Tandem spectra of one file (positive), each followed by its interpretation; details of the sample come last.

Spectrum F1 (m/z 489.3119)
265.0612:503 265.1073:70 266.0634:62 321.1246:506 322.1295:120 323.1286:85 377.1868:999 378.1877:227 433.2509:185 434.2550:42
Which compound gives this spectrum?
Likely formula C29H45O4P ([M+H]+, ion C29H46O4P+). Class: Organic phosphoric acids and derivatives. Retention 8.6 min.
Fragment ions: 265.0612 = C13H14O4P+ | 321.1246 = C17H22O4P+ | 377.1868 = C21H30O4P+ | 433.2509 = C25H38O4P+ (C4H8 lost)
Ranked candidates for C29H45O4P [M+H]+: 0.30 bis(2,4-ditert-butylphenyl) methyl phosphate, COP(=O)(Oc1ccc(C(C)(C)C)cc1C(C)(C)C)Oc1ccc(C(C)(C)C)cc1C(C)(C)C | 0.08 Cc1cc(C(C)(C)C)c(OP(=O)(O)Oc2ccc(C(C)(C)C)cc2C(C)(C)C)c(C(C)(C)C)c1 (in silico) | 0.62 none of these

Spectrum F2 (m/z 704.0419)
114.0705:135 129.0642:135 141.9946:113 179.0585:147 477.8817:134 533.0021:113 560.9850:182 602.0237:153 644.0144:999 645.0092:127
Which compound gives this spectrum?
C19H22ClF3N3O20+ fits the precursor and fragments; [M+H]+ of C19H21ClF3N3O20. Structure not assigned. Retention 3.9 min.
Fragment ions: 114.0705 = C6H9FN+ | 129.0642 = C3H8F3N2+ | 179.0585 = C6H12ClN2O2+ | 644.0144 = C18H18ClF3NO19+ (CH4N2O lost) | 645.0092 = C17H17ClF3N2O19+ (C2H5NO lost)

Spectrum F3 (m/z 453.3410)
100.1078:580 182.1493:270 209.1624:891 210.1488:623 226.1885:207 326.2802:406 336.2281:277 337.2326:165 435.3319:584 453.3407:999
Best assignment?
Composition C24H45N4O4+; not identified further. Class: Lactams. Retention 3.2 min.
Fragment ions: 209.1624 = C7H21N4O3+ | 210.1488 = C12H20NO2+ | 326.2802 = C18H36N3O2+ | 336.2281 = C18H30N3O3+ | 435.3319 = C24H43N4O3+ (H2O lost) | 453.3407 = C24H45N4O4+ precursor

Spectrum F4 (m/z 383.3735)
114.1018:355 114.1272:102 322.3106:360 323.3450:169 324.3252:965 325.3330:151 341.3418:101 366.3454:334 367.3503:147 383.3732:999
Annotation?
Likely formula C22H46N4O ([M+H]+, ion C22H47N4O+). Retention 6.4 min.
Fragment ions: 114.1018 = C5H12N3+ | 114.1272 = C7H16N+ | 322.3106 = C21H40NO+ (CH7N3 lost) | 323.3450 = C21H43N2+ (CH4N2O lost) | 324.3252 = C21H42NO+ (CH5N3 lost) | 325.3330 = C19H41N4+ (C3H6O lost) | 366.3454 = C22H44N3O+ (NH3 lost) | 383.3732 = C22H47N4O+ precursor
Ranked candidates for C22H46N4O [M+H]+: 0.19 CCCCCCCCCCCCCCCCC(=O)NCCCCNC(=N)N (in silico) | 0.81 none of these

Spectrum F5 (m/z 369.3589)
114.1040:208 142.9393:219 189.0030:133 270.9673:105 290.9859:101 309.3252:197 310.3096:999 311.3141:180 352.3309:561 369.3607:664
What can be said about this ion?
Likely formula C21H44N4O ([M+H]+, ion C21H45N4O+). Retention 6.2 min.
Fragment ions: 309.3252 = C20H41N2+ (CH4N2O lost) | 310.3096 = C20H40NO+ (CH5N3 lost) | 352.3309 = C21H42N3O+ (NH3 lost) | 369.3607 = C21H45N4O+ precursor
Ranked candidates for C21H44N4O [M+H]+: 0.14 N-[4-(diaminomethylideneamino)butyl]hexadecanamide, CCCCCCCCCCCCCCCC(=O)NCCCCN=C(N)N | 0.86 none of these

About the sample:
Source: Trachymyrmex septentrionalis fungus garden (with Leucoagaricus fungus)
MS platform: maXis
Study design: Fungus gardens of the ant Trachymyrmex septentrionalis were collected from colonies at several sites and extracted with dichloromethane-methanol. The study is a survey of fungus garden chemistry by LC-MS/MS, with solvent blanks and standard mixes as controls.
Latitude and longitude as deposited: 34.39 N, 79.00 W
Extract: dichloromethane-methanol 2:1
Method: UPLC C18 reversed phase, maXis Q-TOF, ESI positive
Setting: North Carolina (colony collection site)
Health: healthy
Material: fungus garden
Project: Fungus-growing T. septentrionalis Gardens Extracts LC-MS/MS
